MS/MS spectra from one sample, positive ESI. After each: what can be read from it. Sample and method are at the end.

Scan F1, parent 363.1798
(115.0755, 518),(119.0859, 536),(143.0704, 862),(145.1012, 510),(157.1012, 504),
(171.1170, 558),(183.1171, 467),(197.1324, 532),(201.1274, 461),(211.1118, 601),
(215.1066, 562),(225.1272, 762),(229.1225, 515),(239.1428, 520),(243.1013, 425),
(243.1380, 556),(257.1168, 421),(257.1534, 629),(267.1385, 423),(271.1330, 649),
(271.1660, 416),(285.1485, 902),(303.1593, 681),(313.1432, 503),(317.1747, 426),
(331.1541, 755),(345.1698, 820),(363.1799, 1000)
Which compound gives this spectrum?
Ion formula C20H27O6+; adduct and structure open. RT 8.6 min.
Assigned peaks: 363.1799 = precursor; 345.1698 = C20H25O5+; 331.1541 = C19H23O5+; 317.1747 = C19H25O4+; 313.1432 = C19H21O4+; 303.1593 = C18H23O4+; 285.1485 = C18H21O3+; 271.1330 = C17H19O3+; 267.1385 = C18H19O2+; 257.1534 = C17H21O2+; 243.1380 = C16H19O2+; 243.1013 = C15H15O3+; 239.1428 = C17H19O+; 229.1225 = C15H17O2+; 225.1272 = C16H17O+; 215.1066 = C14H15O2+; 211.1118 = C15H15O+; 201.1274 = C14H17O+; 197.1324 = C15H17+; 183.1171 = C14H15+; 171.1170 = C13H15+; 157.1012 = C12H13+; 145.1012 = C11H13+; 143.0704 = C7H11O3+; 119.0859 = C9H11+; 115.0755 = C6H11O2+

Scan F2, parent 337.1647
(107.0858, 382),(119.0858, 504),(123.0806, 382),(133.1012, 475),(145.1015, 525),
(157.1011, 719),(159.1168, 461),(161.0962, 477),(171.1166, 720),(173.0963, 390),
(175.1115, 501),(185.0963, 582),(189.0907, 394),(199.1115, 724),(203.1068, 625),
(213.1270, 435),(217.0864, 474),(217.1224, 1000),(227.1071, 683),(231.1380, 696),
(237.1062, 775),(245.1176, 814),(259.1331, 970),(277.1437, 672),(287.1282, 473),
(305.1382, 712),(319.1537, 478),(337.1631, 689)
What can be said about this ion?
No annotation. RT 8.6 min.

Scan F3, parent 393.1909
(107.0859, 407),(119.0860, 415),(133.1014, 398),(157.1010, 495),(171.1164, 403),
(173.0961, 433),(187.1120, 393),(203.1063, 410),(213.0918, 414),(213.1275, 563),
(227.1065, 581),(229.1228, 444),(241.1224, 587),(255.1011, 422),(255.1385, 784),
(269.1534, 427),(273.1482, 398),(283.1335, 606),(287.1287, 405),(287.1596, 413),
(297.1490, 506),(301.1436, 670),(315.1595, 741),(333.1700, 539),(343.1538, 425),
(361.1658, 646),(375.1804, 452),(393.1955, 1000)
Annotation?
No annotation. RT 8.7 min.

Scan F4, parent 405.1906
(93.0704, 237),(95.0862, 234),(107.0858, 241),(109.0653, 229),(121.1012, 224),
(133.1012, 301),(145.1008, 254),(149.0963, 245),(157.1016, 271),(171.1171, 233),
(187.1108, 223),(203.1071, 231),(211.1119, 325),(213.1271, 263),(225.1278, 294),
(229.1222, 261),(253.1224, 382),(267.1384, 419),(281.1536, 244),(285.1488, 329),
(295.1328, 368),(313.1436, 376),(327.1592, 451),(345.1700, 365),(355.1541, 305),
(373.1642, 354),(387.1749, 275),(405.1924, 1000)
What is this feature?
Ion formula C22H29O7+; adduct and structure open. RT 8.7 min.
Assigned peaks: 405.1924 = precursor; 373.1642 = C21H25O6+; 355.1541 = C21H23O5+; 345.1700 = C20H25O5+; 327.1592 = C20H23O4+; 313.1436 = C19H21O4+; 295.1328 = C19H19O3+; 285.1488 = C18H21O3+; 281.1536 = C19H21O2+; 267.1384 = C18H19O2+; 253.1224 = C17H17O2+; 229.1222 = C15H17O2+; 225.1278 = C16H17O+; 213.1271 = C15H17O+; 211.1119 = C15H15O+; 203.1071 = C13H15O2+; 171.1171 = C13H15+; 157.1016 = C12H13+; 149.0963 = C10H13O+; 145.1008 = C11H13+; 133.1012 = C10H13+; 121.1012 = C9H13+; 109.0653 = C7H9O+; 107.0858 = C8H11+; 95.0862 = C7H11+; 93.0704 = C7H9+

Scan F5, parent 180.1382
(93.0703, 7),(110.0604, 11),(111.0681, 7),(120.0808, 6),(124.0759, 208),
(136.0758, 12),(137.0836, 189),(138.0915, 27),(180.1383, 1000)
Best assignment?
Ion formula C11H18NO+; adduct and structure open. RT 8.7 min.
Assigned peaks: 180.1383 = precursor; 138.0915 = C8H12NO+; 137.0836 = C8H11NO+•; 136.0758 = C8H10NO+; 124.0759 = C7H10NO+; 110.0604 = C6H8NO+

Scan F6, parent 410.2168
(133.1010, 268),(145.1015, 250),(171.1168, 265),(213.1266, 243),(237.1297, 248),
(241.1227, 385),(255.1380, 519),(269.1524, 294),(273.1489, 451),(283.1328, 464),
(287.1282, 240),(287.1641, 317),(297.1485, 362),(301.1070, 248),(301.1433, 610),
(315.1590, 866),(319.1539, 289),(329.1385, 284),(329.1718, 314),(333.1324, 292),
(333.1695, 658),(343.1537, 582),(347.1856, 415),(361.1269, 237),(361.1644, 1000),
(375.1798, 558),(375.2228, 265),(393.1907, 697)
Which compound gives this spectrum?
Ion C21H32NO7+, likely [M+NH4]+ of C21H28O7; structure open. RT 8.7 min.
Assigned peaks: 393.1907 = C21H29O7+; 375.1798 = C21H27O6+; 361.1644 = C20H25O6+; 347.1856 = C20H27O5+; 343.1537 = C20H23O5+; 333.1695 = C19H25O5+; 329.1385 = C19H21O5+; 319.1539 = C18H23O5+; 315.1590 = C19H23O4+; 301.1433 = C18H21O4+; 297.1485 = C19H21O3+; 287.1641 = C18H23O3+; 283.1328 = C18H19O3+; 273.1489 = C17H21O3+; 171.1168 = C13H15+; 145.1015 = C11H13+; 133.1010 = C10H13+

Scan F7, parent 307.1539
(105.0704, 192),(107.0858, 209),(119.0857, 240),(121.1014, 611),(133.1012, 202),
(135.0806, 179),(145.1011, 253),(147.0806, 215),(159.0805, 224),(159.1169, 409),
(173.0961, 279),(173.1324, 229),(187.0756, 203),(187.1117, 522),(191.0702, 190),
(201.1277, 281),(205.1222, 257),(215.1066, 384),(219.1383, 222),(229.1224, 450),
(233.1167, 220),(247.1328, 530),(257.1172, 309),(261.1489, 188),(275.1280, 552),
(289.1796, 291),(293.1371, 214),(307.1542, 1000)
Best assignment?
Ion formula C17H23O5+; adduct and structure open. RT 8.8 min.
Assigned peaks: 307.1542 = precursor; 275.1280 = C16H19O4+; 261.1489 = C16H21O3+; 257.1172 = C16H17O3+; 247.1328 = C15H19O3+; 229.1224 = C15H17O2+; 219.1383 = C14H19O2+; 215.1066 = C14H15O2+; 205.1222 = C13H17O2+; 201.1277 = C14H17O+; 191.0702 = C11H11O3+; 187.1117 = C13H15O+; 187.0756 = C12H11O2+; 173.1324 = C13H17+; 159.1169 = C12H15+; 159.0805 = C11H11O+; 147.0806 = C10H11O+; 145.1011 = C11H13+; 135.0806 = C9H11O+; 133.1012 = C10H13+; 121.1014 = C9H13+; 119.0857 = C9H11+; 107.0858 = C8H11+; 105.0704 = C8H9+

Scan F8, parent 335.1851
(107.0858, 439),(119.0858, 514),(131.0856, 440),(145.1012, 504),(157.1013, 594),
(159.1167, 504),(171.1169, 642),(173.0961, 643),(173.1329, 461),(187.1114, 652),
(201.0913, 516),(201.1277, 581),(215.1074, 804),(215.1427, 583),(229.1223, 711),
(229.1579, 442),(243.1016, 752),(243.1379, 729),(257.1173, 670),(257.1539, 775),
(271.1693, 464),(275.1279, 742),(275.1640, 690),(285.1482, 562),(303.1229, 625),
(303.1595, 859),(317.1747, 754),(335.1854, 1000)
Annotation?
Ion formula C19H27O5+; adduct and structure open. RT 8.8 min.
Assigned peaks: 335.1854 = precursor; 317.1747 = C19H25O4+; 303.1595 = C18H23O4+; 285.1482 = C18H21O3+; 275.1640 = C17H23O3+; 275.1279 = C16H19O4+; 271.1693 = C18H23O2+; 257.1539 = C17H21O2+; 257.1173 = C16H17O3+; 243.1379 = C16H19O2+; 229.1223 = C15H17O2+; 215.1427 = C15H19O+; 215.1074 = C14H15O2+; 201.1277 = C14H17O+; 201.0913 = C13H13O2+; 187.1114 = C13H15O+; 173.1329 = C13H17+; 171.1169 = C13H15+; 159.1167 = C12H15+; 157.1013 = C12H13+; 145.1012 = C11H13+; 131.0856 = C10H11+; 119.0858 = C9H11+; 107.0858 = C8H11+

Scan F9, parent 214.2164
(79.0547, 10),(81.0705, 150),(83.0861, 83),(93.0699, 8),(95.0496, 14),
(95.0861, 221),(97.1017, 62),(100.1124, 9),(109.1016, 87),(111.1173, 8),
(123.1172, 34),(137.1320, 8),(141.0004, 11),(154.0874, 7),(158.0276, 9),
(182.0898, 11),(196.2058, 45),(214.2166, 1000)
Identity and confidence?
Ion C13H28NO+, likely [M+H]+ of C13H27NO; structure open. RT 8.8 min.
Assigned peaks: 214.2166 = precursor; 196.2058 = C13H26N+; 109.1016 = C8H13+; 100.1124 = C6H14N+; 97.1017 = C7H13+; 95.0861 = C7H11+; 83.0861 = C6H11+; 81.0705 = C6H9+; 79.0547 = C6H7+
Chance of each structure for C13H27NO [M+H]+: 23% 2-aminotridec-4-en-1-ol, CCCCCCCCC=CCC(N)CO; 13% 13-aminotridecan-2-one, CC(=O)CCCCCCCCCCCN; 8% 11-(oxiran-2-yl)undecan-1-amine, NCCCCCCCCCCCC1CO1; 56% other

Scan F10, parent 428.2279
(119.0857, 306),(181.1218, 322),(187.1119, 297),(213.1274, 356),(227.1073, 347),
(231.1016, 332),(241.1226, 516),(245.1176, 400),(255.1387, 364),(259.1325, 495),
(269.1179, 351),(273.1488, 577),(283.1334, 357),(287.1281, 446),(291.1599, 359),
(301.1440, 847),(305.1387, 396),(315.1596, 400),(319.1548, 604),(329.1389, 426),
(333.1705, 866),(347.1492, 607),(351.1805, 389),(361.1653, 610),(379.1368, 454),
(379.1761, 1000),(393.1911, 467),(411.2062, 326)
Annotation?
Ion C21H34NO8+, likely [M+NH4]+ of C21H30O8; structure open. RT 8.8 min.
Assigned peaks: 393.1911 = C21H29O7+; 379.1761 = C20H27O7+; 361.1653 = C20H25O6+; 351.1805 = C19H27O6+; 347.1492 = C19H23O6+; 333.1705 = C19H25O5+; 329.1389 = C19H21O5+; 319.1548 = C18H23O5+; 315.1596 = C19H23O4+; 301.1440 = C18H21O4+; 291.1599 = C17H23O4+; 283.1334 = C18H19O3+; 231.1016 = C14H15O3+; 227.1073 = C15H15O2+; 213.1274 = C15H17O+; 187.1119 = C13H15O+; 181.1218 = C11H17O2+; 119.0857 = C9H11+

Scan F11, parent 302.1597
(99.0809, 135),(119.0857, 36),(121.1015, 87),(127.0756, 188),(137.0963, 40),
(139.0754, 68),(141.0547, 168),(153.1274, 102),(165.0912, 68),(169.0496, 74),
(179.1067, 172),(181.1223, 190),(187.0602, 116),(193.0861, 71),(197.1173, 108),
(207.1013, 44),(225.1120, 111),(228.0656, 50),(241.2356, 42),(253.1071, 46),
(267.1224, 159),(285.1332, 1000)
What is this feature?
Ion C14H24NO6+, likely [M+NH4]+ of C14H20O6; structure open. RT 8.8 min.
Assigned peaks: 285.1332 = C14H21O6+; 267.1224 = C14H19O5+; 253.1071 = C13H17O5+; 225.1120 = C12H17O4+; 207.1013 = C12H15O3+; 197.1173 = C11H17O3+; 193.0861 = C11H13O3+; 187.0602 = C8H11O5+; 181.1223 = C11H17O2+; 179.1067 = C11H15O2+; 169.0496 = C8H9O4+; 165.0912 = C10H13O2+; 153.1274 = C10H17O+; 141.0547 = C7H9O3+; 139.0754 = C8H11O2+; 127.0756 = C7H11O2+; 121.1015 = C9H13+; 99.0809 = C6H11O+

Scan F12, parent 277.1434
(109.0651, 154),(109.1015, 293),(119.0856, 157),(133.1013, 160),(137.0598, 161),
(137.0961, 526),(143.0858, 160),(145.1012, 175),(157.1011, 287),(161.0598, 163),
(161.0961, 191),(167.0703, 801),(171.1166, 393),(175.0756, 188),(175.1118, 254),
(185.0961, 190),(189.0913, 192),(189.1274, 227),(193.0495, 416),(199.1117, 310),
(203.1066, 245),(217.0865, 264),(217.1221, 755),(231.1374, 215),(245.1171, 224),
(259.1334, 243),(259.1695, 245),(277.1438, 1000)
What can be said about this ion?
Ion formula probably C16H21O4+. RT 8.9 min.
Assigned peaks: 277.1438 = precursor; 259.1334 = C16H19O3+; 245.1171 = C15H17O3+; 217.1221 = C14H17O2+; 217.0865 = C13H13O3+; 203.1066 = C13H15O2+; 199.1117 = C14H15O+; 193.0495 = C10H9O4+; 189.1274 = C13H17O+; 189.0913 = C12H13O2+; 185.0961 = C13H13O+; 175.1118 = C12H15O+; 175.0756 = C11H11O2+; 171.1166 = C13H15+; 167.0703 = C9H11O3+; 161.0961 = C11H13O+; 161.0598 = C10H9O2+; 157.1011 = C12H13+; 145.1012 = C11H13+; 143.0858 = C11H11+; 137.0961 = C9H13O+; 137.0598 = C8H9O2+; 133.1013 = C10H13+; 119.0856 = C9H11+; 109.1015 = C8H13+; 109.0651 = C7H9O+

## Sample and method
Source given for the study: environmental samples
Mass spectrometer: Q Exactive
Preparation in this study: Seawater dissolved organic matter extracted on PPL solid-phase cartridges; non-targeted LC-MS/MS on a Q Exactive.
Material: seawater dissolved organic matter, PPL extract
Extract: PPL solid-phase extraction
Setting: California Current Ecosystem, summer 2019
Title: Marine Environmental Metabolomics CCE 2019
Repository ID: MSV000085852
